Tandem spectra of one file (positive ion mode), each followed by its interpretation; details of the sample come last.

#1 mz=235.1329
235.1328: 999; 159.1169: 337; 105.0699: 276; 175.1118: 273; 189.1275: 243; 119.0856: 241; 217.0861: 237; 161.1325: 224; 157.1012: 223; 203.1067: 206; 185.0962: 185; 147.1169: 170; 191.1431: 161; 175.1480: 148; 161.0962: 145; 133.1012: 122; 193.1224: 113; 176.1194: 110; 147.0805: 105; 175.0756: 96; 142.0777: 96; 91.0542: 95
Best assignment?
The ion is C14H19O3+. Class: Pyrans. Estimated probability 1.00. Eluted at 5.6 min.
Peaks:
  m/z 91.0542 C7H7+
  m/z 105.0699 C8H9+
  m/z 119.0856 C9H11+
  m/z 133.1012 C10H13+
  m/z 142.0777 C11H10+•
  m/z 147.0805 C10H11O+
  m/z 147.1169 C11H15+
  m/z 157.1012 C12H13+
  m/z 159.1169 C12H15+
  m/z 161.0962 C11H13O+
  m/z 161.1325 C12H17+
  m/z 175.0756 C11H11O2+
  m/z 175.1118 C12H15O+
  m/z 176.1194 C12H16O+•
  m/z 185.0962 C13H13O+
  m/z 189.1275 C13H17O+
  m/z 191.1431 C13H19O+
  m/z 193.1224 C12H17O2+
  m/z 203.1067 C13H15O2+
  m/z 235.1328 C14H19O3+ precursor

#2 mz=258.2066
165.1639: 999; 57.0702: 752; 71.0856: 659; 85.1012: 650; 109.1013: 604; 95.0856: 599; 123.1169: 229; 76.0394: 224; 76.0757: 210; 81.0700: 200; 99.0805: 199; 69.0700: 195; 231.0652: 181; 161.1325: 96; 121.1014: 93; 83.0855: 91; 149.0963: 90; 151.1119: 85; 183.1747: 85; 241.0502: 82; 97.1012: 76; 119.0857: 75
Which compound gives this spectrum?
Likely formula C14H27NO3 ([M+H]+, ion C14H28NO3+). Class: Carboxylic acids and derivatives. Estimated probability 0.97. Eluted at 5.6 min.
Peaks:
  m/z 57.0702 C4H9+
  m/z 69.0700 C5H9+
  m/z 71.0856 C5H11+
  m/z 76.0394 C2H6NO2+
  m/z 76.0757 C3H10NO+
  m/z 81.0700 C6H9+
  m/z 83.0855 C6H11+
  m/z 85.1012 C6H13+
  m/z 95.0856 C7H11+
  m/z 97.1012 C7H13+
  m/z 99.0805 C6H11O+
  m/z 109.1013 C8H13+
  m/z 119.0857 C9H11+
  m/z 121.1014 C9H13+
  m/z 123.1169 C9H15+
  m/z 161.1325 C12H17+
  m/z 165.1639 C12H21+
  m/z 183.1747 C12H23O+

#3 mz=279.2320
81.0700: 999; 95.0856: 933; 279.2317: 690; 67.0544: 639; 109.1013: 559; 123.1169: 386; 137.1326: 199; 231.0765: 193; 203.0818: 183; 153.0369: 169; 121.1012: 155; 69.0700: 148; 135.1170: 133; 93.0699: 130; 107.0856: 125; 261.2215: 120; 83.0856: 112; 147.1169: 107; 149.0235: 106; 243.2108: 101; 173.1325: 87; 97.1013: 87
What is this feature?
The ion is C18H31O2+. Class: Fatty Acyls. Estimated probability 1.00. Eluted at 5.6 min.
Peaks:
  m/z 67.0544 C5H7+
  m/z 69.0700 C5H9+
  m/z 81.0700 C6H9+
  m/z 83.0856 C6H11+
  m/z 93.0699 C7H9+
  m/z 95.0856 C7H11+
  m/z 97.1013 C7H13+
  m/z 107.0856 C8H11+
  m/z 109.1013 C8H13+
  m/z 121.1012 C9H13+
  m/z 123.1169 C9H15+
  m/z 135.1170 C10H15+
  m/z 137.1326 C10H17+
  m/z 147.1169 C11H15+
  m/z 243.2108 C18H27+
  m/z 261.2215 C18H29O+
  m/z 279.2317 C18H31O2+ precursor

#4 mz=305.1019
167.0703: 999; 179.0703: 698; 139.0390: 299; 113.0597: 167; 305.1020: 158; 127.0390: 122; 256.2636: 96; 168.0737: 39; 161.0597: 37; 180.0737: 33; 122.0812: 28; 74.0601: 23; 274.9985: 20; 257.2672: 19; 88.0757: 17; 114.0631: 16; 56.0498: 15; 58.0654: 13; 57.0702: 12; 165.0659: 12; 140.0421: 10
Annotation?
Likely formula C16H16O6 ([M+H]+, ion C16H17O6+). Estimated probability 0.99. Eluted at 5.7 min.
Ranked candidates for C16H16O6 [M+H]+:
  Communol A, CC(=O)c1cc(C)c(O)c(Cc2c(O)cc(C)oc2=O)c1O: 0.44
  something else: 0.56
Peaks:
  m/z 113.0597 C6H9O2+
  m/z 127.0390 C6H7O3+
  m/z 139.0390 C7H7O3+
  m/z 167.0703 C9H11O3+
  m/z 179.0703 C10H11O3+
  m/z 305.1020 C16H17O6+ precursor

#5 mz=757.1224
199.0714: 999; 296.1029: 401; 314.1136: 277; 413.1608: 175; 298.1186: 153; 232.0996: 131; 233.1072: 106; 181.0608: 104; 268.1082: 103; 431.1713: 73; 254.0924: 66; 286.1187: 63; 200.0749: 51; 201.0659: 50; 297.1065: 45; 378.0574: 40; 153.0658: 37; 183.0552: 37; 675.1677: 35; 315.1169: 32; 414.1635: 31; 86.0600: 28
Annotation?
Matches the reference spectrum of Verticillin D. Formula C32H32N6O8S4, ion [M+H]+, structure CC(O)C12SSC3(C(=O)N1C)C(O)C1(C45c6ccccc6NC4N4C(=O)C6(C(C)O)SSC4(C(=O)N6C)C5O)c4ccccc4NC1N3C2=O. Eluted at 5.7 min.

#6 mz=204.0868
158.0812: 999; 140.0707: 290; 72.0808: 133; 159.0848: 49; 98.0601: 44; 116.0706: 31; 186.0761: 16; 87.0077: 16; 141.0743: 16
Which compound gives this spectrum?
Likely formula C8H13NO5 ([M+H]+, ion C8H14NO5+). Class: Carboxylic acids and derivatives. Estimated probability 0.98. Eluted at 5.7 min.
Ranked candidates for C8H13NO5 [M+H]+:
  2-[(2-carboxyacetyl)amino]-3-methylbutanoic acid, CC(C)C(NC(=O)CC(=O)O)C(=O)O: 0.50
  something else: 0.50
Peaks:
  m/z 72.0808 C4H10N+
  m/z 98.0601 C5H8NO+
  m/z 140.0707 C7H10NO2+
  m/z 158.0812 C7H12NO3+

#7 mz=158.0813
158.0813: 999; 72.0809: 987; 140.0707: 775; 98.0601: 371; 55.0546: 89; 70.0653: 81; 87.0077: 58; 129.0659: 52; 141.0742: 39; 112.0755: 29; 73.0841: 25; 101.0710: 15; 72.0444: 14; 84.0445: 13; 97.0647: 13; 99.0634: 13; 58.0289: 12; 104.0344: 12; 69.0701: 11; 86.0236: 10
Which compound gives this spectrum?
The ion is C7H12NO3+. Possibly formed in the source. Estimated probability 0.98. Co-elutes with scan 6, which gives this ion as a fragment: possibly formed in the source. Eluted at 5.7 min.
Peaks:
  m/z 55.0546 C4H7+
  m/z 70.0653 C4H8N+
  m/z 72.0809 C4H10N+
  m/z 87.0077 C3H3O3+
  m/z 98.0601 C5H8NO+
  m/z 140.0707 C7H10NO2+
  m/z 158.0813 C7H12NO3+ precursor

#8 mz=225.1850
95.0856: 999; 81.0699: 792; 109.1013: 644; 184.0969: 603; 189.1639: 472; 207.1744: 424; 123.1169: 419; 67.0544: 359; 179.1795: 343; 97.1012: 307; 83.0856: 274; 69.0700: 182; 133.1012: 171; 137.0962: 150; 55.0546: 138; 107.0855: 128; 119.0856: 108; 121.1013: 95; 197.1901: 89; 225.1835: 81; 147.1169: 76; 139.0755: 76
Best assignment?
The ion is C14H25O2+. Estimated probability 1.00. Eluted at 5.7 min.
Peaks:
  m/z 55.0546 C4H7+
  m/z 67.0544 C5H7+
  m/z 69.0700 C5H9+
  m/z 81.0699 C6H9+
  m/z 83.0856 C6H11+
  m/z 95.0856 C7H11+
  m/z 97.1012 C7H13+
  m/z 107.0855 C8H11+
  m/z 109.1013 C8H13+
  m/z 119.0856 C9H11+
  m/z 121.1013 C9H13+
  m/z 123.1169 C9H15+
  m/z 137.0962 C9H13O+
  m/z 139.0755 C8H11O2+
  m/z 147.1169 C11H15+
  m/z 179.1795 C13H23+
  m/z 189.1639 C14H21+
  m/z 197.1901 C13H25O+
  m/z 207.1744 C14H23O+
  m/z 225.1835 C14H25O2+ precursor

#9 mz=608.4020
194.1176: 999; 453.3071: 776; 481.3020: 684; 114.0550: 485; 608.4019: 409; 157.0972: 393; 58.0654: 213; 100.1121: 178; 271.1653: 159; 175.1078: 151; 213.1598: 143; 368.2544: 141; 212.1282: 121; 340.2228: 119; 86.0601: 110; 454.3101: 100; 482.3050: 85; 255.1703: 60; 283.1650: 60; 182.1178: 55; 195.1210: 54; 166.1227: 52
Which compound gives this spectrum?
Likely formula C31H53N5O7 ([M+H]+, ion C31H54N5O7+). Class: Peptidomimetics. Estimated probability 1.00. Eluted at 5.8 min.
Ranked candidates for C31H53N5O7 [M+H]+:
  CCC(C)C1NC(=O)C2CCCN2C(=O)C(C(C)CC)OC(=O)CCNC(=O)C(C)N(C)C(=O)C(C(C)CC)N(C)C1=O: 0.07
  CCC(C)C1N=C(O)C2CCCN2C(=O)C(CC(C)C)OC(=O)CCN=C(O)C(C)N(C)C(=O)C(C(C)CC)N(C)C1=O: 0.06
  something else: 0.87
Peaks:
  m/z 58.0654 C3H8N+
  m/z 86.0601 C4H8NO+
  m/z 100.1121 C6H14N+
  m/z 114.0550 C5H8NO2+
  m/z 157.0972 C7H13N2O2+
  m/z 166.1227 C10H16NO+
  m/z 175.1078 C7H15N2O3+
  m/z 182.1178 C10H16NO2+
  m/z 194.1176 C11H16NO2+
  m/z 212.1282 C11H18NO3+
  m/z 213.1598 C11H21N2O2+
  m/z 255.1703 C13H23N2O3+
  m/z 271.1653 C13H23N2O4+
  m/z 283.1650 C14H23N2O4+
  m/z 340.2228 C17H30N3O4+
  m/z 368.2544 C19H34N3O4+
  m/z 453.3071 C23H41N4O5+
  m/z 481.3020 C24H41N4O6+
  m/z 608.4019 C31H54N5O7+ precursor

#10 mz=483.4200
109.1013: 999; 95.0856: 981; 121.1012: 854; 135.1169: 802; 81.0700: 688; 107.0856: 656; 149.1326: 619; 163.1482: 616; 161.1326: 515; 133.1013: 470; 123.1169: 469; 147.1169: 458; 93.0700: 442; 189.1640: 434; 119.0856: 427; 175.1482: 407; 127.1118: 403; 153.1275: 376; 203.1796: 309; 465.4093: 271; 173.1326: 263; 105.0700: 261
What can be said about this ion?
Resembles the [M+H-2H2O]+ spectrum of Protopanaxadiol (CC(C)=CCCC(C)(O)C1CCC2(C)C1C(O)CC1C3(C)CCC(O)C(C)(C)C3CCC12C, m/z 425.3778); the precursor differs by +C3H6O. (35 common, 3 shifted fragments) That gives C33H55O2+. Treat the relationship as a lead only. Eluted at 5.8 min.
Peaks:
  m/z 81.0700 C6H9+
  m/z 93.0700 C7H9+
  m/z 95.0856 C7H11+
  m/z 105.0700 C8H9+
  m/z 107.0856 C8H11+
  m/z 109.1013 C8H13+
  m/z 119.0856 C9H11+
  m/z 121.1012 C9H13+
  m/z 123.1169 C9H15+
  m/z 127.1118 C8H15O+
  m/z 133.1013 C10H13+
  m/z 135.1169 C10H15+
  m/z 147.1169 C11H15+
  m/z 149.1326 C11H17+
  m/z 153.1275 C10H17O+
  m/z 161.1326 C12H17+
  m/z 163.1482 C12H19+
  m/z 173.1326 C13H17+
  m/z 175.1482 C13H19+
  m/z 189.1640 C14H21+
  m/z 203.1796 C15H23+
  m/z 465.4093 C33H53O+

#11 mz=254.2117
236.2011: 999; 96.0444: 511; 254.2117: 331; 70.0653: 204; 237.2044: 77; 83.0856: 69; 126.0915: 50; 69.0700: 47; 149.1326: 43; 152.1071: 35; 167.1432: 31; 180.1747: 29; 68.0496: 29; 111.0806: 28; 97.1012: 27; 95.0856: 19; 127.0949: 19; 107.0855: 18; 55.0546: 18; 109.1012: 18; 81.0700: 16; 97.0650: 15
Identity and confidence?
The ion is C15H28NO2+. Estimated probability 1.00. Eluted at 5.8 min.
Peaks:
  m/z 69.0700 C5H9+
  m/z 70.0653 C4H8N+
  m/z 83.0856 C6H11+
  m/z 96.0444 C5H6NO+
  m/z 126.0915 C7H12NO+
  m/z 149.1326 C11H17+
  m/z 236.2011 C15H26NO+
  m/z 254.2117 C15H28NO2+ precursor

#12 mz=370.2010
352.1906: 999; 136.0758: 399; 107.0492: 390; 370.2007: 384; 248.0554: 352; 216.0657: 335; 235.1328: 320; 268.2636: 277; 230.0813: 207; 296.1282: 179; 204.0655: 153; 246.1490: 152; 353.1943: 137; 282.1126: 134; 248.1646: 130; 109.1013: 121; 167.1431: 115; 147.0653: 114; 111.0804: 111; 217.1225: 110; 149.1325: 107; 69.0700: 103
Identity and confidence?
The ion is C22H28NO4+. Estimated probability 0.99. Eluted at 5.8 min.
Peaks:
  m/z 69.0700 C5H9+
  m/z 107.0492 C7H7O+
  m/z 109.1013 C8H13+
  m/z 111.0804 C7H11O+
  m/z 136.0758 C8H10NO+
  m/z 147.0653 C6H11O4+
  m/z 149.1325 C11H17+
  m/z 167.1431 C11H19O+
  m/z 204.0655 C11H10NO3+
  m/z 216.0657 C12H10NO3+
  m/z 217.1225 C14H17O2+
  m/z 230.0813 C13H12NO3+
  m/z 235.1328 C14H19O3+
  m/z 246.1490 C15H20NO2+
  m/z 248.1646 C15H22NO2+
  m/z 282.1126 C17H16NO3+
  m/z 296.1282 C18H18NO3+
  m/z 352.1906 C22H26NO3+
  m/z 370.2007 C22H28NO4+ precursor

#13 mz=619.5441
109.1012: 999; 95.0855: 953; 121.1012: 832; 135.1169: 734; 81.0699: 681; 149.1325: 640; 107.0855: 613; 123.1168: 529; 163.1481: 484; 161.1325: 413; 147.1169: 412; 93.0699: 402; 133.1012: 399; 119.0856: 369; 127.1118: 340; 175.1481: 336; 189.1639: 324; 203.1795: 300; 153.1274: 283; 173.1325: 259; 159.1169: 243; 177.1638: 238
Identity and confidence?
The ion is best explained as C43H71O2+. Eluted at 5.8 min.
Peaks:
  m/z 81.0699 C6H9+
  m/z 93.0699 C7H9+
  m/z 95.0855 C7H11+
  m/z 107.0855 C8H11+
  m/z 109.1012 C8H13+
  m/z 119.0856 C9H11+
  m/z 121.1012 C9H13+
  m/z 123.1168 C9H15+
  m/z 127.1118 C8H15O+
  m/z 133.1012 C10H13+
  m/z 135.1169 C10H15+
  m/z 147.1169 C11H15+
  m/z 149.1325 C11H17+
  m/z 153.1274 C10H17O+
  m/z 159.1169 C12H15+
  m/z 161.1325 C12H17+
  m/z 163.1481 C12H19+
  m/z 173.1325 C13H17+
  m/z 175.1481 C13H19+
  m/z 177.1638 C13H21+
  m/z 189.1639 C14H21+
  m/z 203.1795 C15H23+

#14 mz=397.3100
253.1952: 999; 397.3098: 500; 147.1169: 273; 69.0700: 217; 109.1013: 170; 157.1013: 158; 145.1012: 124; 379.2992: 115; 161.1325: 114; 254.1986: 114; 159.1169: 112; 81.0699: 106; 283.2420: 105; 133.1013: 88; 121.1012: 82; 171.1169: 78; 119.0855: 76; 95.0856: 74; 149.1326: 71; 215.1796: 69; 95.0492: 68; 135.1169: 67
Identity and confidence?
The ion is C27H41O2+. Estimated probability 1.00. Eluted at 5.9 min.
Peaks:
  m/z 69.0700 C5H9+
  m/z 81.0699 C6H9+
  m/z 95.0492 C6H7O+
  m/z 95.0856 C7H11+
  m/z 109.1013 C8H13+
  m/z 119.0855 C9H11+
  m/z 121.1012 C9H13+
  m/z 133.1013 C10H13+
  m/z 135.1169 C10H15+
  m/z 145.1012 C11H13+
  m/z 147.1169 C11H15+
  m/z 149.1326 C11H17+
  m/z 157.1013 C12H13+
  m/z 159.1169 C12H15+
  m/z 161.1325 C12H17+
  m/z 171.1169 C13H15+
  m/z 215.1796 C16H23+
  m/z 253.1952 C19H25+
  m/z 283.2420 C21H31+
  m/z 379.2992 C27H39O+
  m/z 397.3098 C27H41O2+ precursor

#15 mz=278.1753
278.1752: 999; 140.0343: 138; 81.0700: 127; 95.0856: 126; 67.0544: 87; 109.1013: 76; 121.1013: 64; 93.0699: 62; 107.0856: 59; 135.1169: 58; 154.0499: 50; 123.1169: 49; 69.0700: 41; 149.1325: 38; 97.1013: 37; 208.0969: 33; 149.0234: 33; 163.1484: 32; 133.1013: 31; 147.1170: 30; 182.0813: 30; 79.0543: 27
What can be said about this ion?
Likely formula C16H23NO3 ([M+H]+, ion C16H24NO3+). Estimated probability 0.99. Eluted at 6.0 min.
Ranked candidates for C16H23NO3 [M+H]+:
  Cordypyridone B, C=CC1(C)CC(C)CC(C)C1c1c(O)ccn(O)c1=O: 0.18
  CC1CC(C)C2c3c(ccn(O)c3=O)OC(C)C2(C)C1: 0.08
  Asperpyridone A, COn1ccc2c(c1=O)C1C(C)CC(C)CC1C(C)O2: 0.04
  Hypocrellutin A, CC1CC(C)C2c3c(ccn(O)c3=O)OC(C)(C1)C2C: 0.04
  Methyl pyridoxatin, C=CC1CC(C)CC(C)C1c1c(O)ccn(OC)c1=O: 0.03
  something else: 0.63
Peaks:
  m/z 67.0544 C5H7+
  m/z 69.0700 C5H9+
  m/z 79.0543 C6H7+
  m/z 81.0700 C6H9+
  m/z 93.0699 C7H9+
  m/z 95.0856 C7H11+
  m/z 97.1013 C7H13+
  m/z 107.0856 C8H11+
  m/z 109.1013 C8H13+
  m/z 121.1013 C9H13+
  m/z 123.1169 C9H15+
  m/z 133.1013 C10H13+
  m/z 135.1169 C10H15+
  m/z 140.0343 C6H6NO3+
  m/z 147.1170 C11H15+
  m/z 149.0234 C8H5O3+
  m/z 149.1325 C11H17+
  m/z 154.0499 C7H8NO3+
  m/z 163.1484 C12H19+
  m/z 182.0813 C9H12NO3+
  m/z 208.0969 C11H14NO3+
  m/z 278.1752 C16H24NO3+ precursor

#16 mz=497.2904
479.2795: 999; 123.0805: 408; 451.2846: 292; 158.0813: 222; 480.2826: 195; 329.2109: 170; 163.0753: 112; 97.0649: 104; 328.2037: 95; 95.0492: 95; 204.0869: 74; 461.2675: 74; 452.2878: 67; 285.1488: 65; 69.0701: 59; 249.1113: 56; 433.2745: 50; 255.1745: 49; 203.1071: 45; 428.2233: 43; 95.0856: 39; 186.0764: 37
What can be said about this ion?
The ion is C30H41O6+. Estimated probability 1.00. Eluted at 6.0 min.
Peaks:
  m/z 69.0701 C5H9+
  m/z 95.0492 C6H7O+
  m/z 97.0649 C6H9O+
  m/z 123.0805 C8H11O+
  m/z 163.0753 C10H11O2+
  m/z 203.1071 C13H15O2+
  m/z 249.1113 C14H17O4+
  m/z 255.1745 C18H23O+
  m/z 285.1488 C18H21O3+
  m/z 329.2109 C21H29O3+
  m/z 433.2745 C29H37O3+
  m/z 451.2846 C29H39O4+
  m/z 461.2675 C30H37O4+
  m/z 479.2795 C30H39O5+

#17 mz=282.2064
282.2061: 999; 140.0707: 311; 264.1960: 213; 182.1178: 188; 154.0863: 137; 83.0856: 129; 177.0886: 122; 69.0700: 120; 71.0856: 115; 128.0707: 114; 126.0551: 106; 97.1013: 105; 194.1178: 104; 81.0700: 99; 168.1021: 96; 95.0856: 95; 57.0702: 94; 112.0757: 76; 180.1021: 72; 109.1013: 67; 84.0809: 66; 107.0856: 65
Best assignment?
The ion is C16H28NO3+. Estimated probability 0.99. Eluted at 6.1 min.
Peaks:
  m/z 57.0702 C4H9+
  m/z 69.0700 C5H9+
  m/z 71.0856 C5H11+
  m/z 81.0700 C6H9+
  m/z 83.0856 C6H11+
  m/z 84.0809 C5H10N+
  m/z 95.0856 C7H11+
  m/z 97.1013 C7H13+
  m/z 107.0856 C8H11+
  m/z 109.1013 C8H13+
  m/z 112.0757 C6H10NO+
  m/z 126.0551 C6H8NO2+
  m/z 128.0707 C6H10NO2+
  m/z 140.0707 C7H10NO2+
  m/z 154.0863 C8H12NO2+
  m/z 168.1021 C9H14NO2+
  m/z 180.1021 C10H14NO2+
  m/z 182.1178 C10H16NO2+
  m/z 194.1178 C11H16NO2+
  m/z 264.1960 C16H26NO2+
  m/z 282.2061 C16H28NO3+ precursor

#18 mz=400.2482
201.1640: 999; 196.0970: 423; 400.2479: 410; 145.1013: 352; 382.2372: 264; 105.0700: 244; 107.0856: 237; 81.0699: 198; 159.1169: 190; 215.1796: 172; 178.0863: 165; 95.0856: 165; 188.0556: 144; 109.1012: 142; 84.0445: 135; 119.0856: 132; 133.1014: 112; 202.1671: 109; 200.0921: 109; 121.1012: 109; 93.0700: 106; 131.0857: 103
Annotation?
Level 3: C24H33NO4 | [M+H]+ | Altersetin or isomer | CC=CC=CC1C=CC2CC(C)CCC2C1(C)C(O)=C1C(=O)C(C(C)O)N=C1O Alternative with the same formula: CC=CC=CC1C=CC2CC(C)CCC2C1(C)C(=O)c1c(O)[nH]c(C(C)O)c1O. Eluted at 6.1 min.
Peaks:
  m/z 81.0699 C6H9+
  m/z 84.0445 C4H6NO+
  m/z 93.0700 C7H9+
  m/z 95.0856 C7H11+
  m/z 105.0700 C8H9+
  m/z 107.0856 C8H11+
  m/z 109.1012 C8H13+
  m/z 119.0856 C9H11+
  m/z 121.1012 C9H13+
  m/z 131.0857 C10H11+
  m/z 133.1014 C10H13+
  m/z 145.1013 C11H13+
  m/z 159.1169 C12H15+
  m/z 178.0863 C10H12NO2+
  m/z 196.0970 C10H14NO3+
  m/z 201.1640 C15H21+
  m/z 382.2372 C24H32NO3+
  m/z 400.2479 C24H34NO4+ precursor

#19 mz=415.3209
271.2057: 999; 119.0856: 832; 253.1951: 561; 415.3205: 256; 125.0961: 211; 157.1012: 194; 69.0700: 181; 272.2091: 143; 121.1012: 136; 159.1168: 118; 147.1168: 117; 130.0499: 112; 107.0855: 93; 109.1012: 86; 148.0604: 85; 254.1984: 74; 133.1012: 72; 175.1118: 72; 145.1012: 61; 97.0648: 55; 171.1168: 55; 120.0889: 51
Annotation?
Level 3: C27H42O3 | [M+H]+ | diosgenin or isomer | CC1CCC2(OC1)OC1CC3C4CC=C5CC(O)CCC5(C)C4CCC3(C)C1C2C. Eluted at 6.1 min.
Peaks:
  m/z 107.0855 C8H11+
  m/z 109.1012 C8H13+
  m/z 119.0856 C9H11+
  m/z 121.1012 C9H13+
  m/z 125.0961 C8H13O+
  m/z 133.1012 C10H13+
  m/z 145.1012 C11H13+
  m/z 147.1168 C11H15+
  m/z 157.1012 C12H13+
  m/z 159.1168 C12H15+
  m/z 171.1168 C13H15+
  m/z 175.1118 C12H15O+
  m/z 253.1951 C19H25+
  m/z 271.2057 C19H27O+
  m/z 415.3205 C27H43O3+ precursor

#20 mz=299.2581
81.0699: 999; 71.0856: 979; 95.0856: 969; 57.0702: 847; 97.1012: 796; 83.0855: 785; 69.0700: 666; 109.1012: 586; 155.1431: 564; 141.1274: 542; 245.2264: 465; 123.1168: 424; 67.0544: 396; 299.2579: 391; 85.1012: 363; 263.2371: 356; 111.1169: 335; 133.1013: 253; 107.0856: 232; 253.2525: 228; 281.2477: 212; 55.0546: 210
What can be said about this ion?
Likely formula C18H34O3 ([M+H]+, ion C18H35O3+). Class: Fatty Acyls. Estimated probability 0.84. Eluted at 6.2 min.
Ranked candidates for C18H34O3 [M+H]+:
  9-Oxooctadecanoic acid, CCCCCCCCCC(=O)CCCCCCCC(=O)O: 0.46
  10-Oxooctadecanoic acid, CCCCCCCCC(=O)CCCCCCCCC(=O)O: 0.05
  FA 18:1+1O, CCCCCCCCC1OC1CCCCCCCC(=O)O: 0.04
  something else: 0.45
Peaks:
  m/z 55.0546 C4H7+
  m/z 57.0702 C4H9+
  m/z 67.0544 C5H7+
  m/z 69.0700 C5H9+
  m/z 71.0856 C5H11+
  m/z 81.0699 C6H9+
  m/z 83.0855 C6H11+
  m/z 85.1012 C6H13+
  m/z 95.0856 C7H11+
  m/z 97.1012 C7H13+
  m/z 107.0856 C8H11+
  m/z 109.1012 C8H13+
  m/z 111.1169 C8H15+
  m/z 123.1168 C9H15+
  m/z 133.1013 C10H13+
  m/z 141.1274 C9H17O+
  m/z 155.1431 C10H19O+
  m/z 245.2264 C18H29+
  m/z 253.2525 C17H33O+
  m/z 263.2371 C18H31O+
  m/z 281.2477 C18H33O2+
  m/z 299.2579 C18H35O3+ precursor

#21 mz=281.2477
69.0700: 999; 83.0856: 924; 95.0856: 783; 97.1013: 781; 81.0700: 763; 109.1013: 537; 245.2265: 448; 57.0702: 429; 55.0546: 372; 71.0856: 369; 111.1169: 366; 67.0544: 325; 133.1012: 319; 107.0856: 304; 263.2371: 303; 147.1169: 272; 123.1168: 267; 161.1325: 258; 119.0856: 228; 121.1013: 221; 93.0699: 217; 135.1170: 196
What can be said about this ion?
[M+H]+ of FA 18:2, C18H32O2; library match, given at the level the spectrum supports. Class: fatty acid. Possibly an in-source product of scan 20. Eluted at 6.2 min.
Peaks:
  m/z 57.0702 C4H9+
  m/z 67.0544 C5H7+
  m/z 69.0700 C5H9+
  m/z 71.0856 C5H11+
  m/z 81.0700 C6H9+
  m/z 83.0856 C6H11+
  m/z 93.0699 C7H9+
  m/z 95.0856 C7H11+
  m/z 97.1013 C7H13+
  m/z 107.0856 C8H11+
  m/z 109.1013 C8H13+
  m/z 111.1169 C8H15+
  m/z 119.0856 C9H11+
  m/z 121.1013 C9H13+
  m/z 123.1168 C9H15+
  m/z 133.1012 C10H13+
  m/z 135.1170 C10H15+
  m/z 147.1169 C11H15+
  m/z 245.2265 C18H29+
  m/z 263.2371 C18H31O+

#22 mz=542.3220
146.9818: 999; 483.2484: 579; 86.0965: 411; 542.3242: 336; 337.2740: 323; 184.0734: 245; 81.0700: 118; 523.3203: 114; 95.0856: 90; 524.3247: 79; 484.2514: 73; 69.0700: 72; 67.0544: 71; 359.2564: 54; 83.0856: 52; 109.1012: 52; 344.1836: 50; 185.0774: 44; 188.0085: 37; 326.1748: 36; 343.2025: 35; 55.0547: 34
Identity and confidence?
Likely formula C26H50NO7P ([M+Na]+, ion C26H50NNaO7P+). Class: Glycerophospholipids. Estimated probability 0.95. Eluted at 6.2 min.
Peaks:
  m/z 67.0544 C5H7+
  m/z 69.0700 C5H9+
  m/z 81.0700 C6H9+
  m/z 83.0856 C6H11+
  m/z 86.0965 C5H12N+
  m/z 95.0856 C7H11+
  m/z 109.1012 C8H13+
  m/z 146.9818 C2H5NaO4P+
  m/z 337.2740 C21H37O3+
  m/z 344.1836 C13H31NO7P+
  m/z 359.2564 C21H36NaO3+
  m/z 483.2484 C23H41NaO7P+
  m/z 542.3242 C26H50NNaO7P+ precursor

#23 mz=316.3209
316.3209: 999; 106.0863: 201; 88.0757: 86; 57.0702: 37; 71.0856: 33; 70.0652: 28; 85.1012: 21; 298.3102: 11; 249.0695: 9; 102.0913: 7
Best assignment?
The ion is C19H42NO2+. Estimated probability 1.00. Eluted at 6.2 min.
Peaks:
  m/z 57.0702 C4H9+
  m/z 71.0856 C5H11+
  m/z 85.1012 C6H13+
  m/z 298.3102 C19H40NO+
  m/z 316.3209 C19H42NO2+ precursor

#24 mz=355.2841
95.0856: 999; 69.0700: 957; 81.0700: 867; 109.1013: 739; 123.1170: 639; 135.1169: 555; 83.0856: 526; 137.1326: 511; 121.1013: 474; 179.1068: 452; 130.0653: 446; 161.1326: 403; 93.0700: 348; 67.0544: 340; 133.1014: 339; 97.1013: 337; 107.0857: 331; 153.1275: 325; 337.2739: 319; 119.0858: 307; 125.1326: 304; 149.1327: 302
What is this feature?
The ion is C21H39O4+. Estimated probability 1.00. Eluted at 6.2 min.
Peaks:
  m/z 67.0544 C5H7+
  m/z 69.0700 C5H9+
  m/z 81.0700 C6H9+
  m/z 83.0856 C6H11+
  m/z 93.0700 C7H9+
  m/z 95.0856 C7H11+
  m/z 97.1013 C7H13+
  m/z 107.0857 C8H11+
  m/z 109.1013 C8H13+
  m/z 119.0858 C9H11+
  m/z 121.1013 C9H13+
  m/z 123.1170 C9H15+
  m/z 125.1326 C9H17+
  m/z 133.1014 C10H13+
  m/z 135.1169 C10H15+
  m/z 137.1326 C10H17+
  m/z 149.1327 C11H17+
  m/z 153.1275 C10H17O+
  m/z 161.1326 C12H17+
  m/z 179.1068 C11H15O2+
  m/z 337.2739 C21H37O3+

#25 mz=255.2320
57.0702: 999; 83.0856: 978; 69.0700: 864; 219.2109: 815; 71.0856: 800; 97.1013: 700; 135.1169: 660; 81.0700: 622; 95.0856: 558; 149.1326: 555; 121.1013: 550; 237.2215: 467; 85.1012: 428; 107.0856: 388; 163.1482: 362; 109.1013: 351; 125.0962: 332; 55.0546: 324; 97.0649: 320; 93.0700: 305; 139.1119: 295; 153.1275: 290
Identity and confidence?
The ion is C16H31O2+. Class: Fatty Acyls. Estimated probability 1.00. Eluted at 6.2 min.
Peaks:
  m/z 55.0546 C4H7+
  m/z 57.0702 C4H9+
  m/z 69.0700 C5H9+
  m/z 71.0856 C5H11+
  m/z 81.0700 C6H9+
  m/z 83.0856 C6H11+
  m/z 85.1012 C6H13+
  m/z 93.0700 C7H9+
  m/z 95.0856 C7H11+
  m/z 97.0649 C6H9O+
  m/z 97.1013 C7H13+
  m/z 107.0856 C8H11+
  m/z 109.1013 C8H13+
  m/z 121.1013 C9H13+
  m/z 125.0962 C8H13O+
  m/z 135.1169 C10H15+
  m/z 139.1119 C9H15O+
  m/z 153.1275 C10H17O+
  m/z 219.2109 C16H27+
  m/z 237.2215 C16H29O+

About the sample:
Organism listed for the study: Alternaria
Mass spectrometer: Q Exactive
Material: fungal culture extract
Method: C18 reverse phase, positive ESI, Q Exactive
Extract: ethyl acetate
Time: 3 weeks
Dataset: Chemical and Genetic Fungal Diversity
Accession: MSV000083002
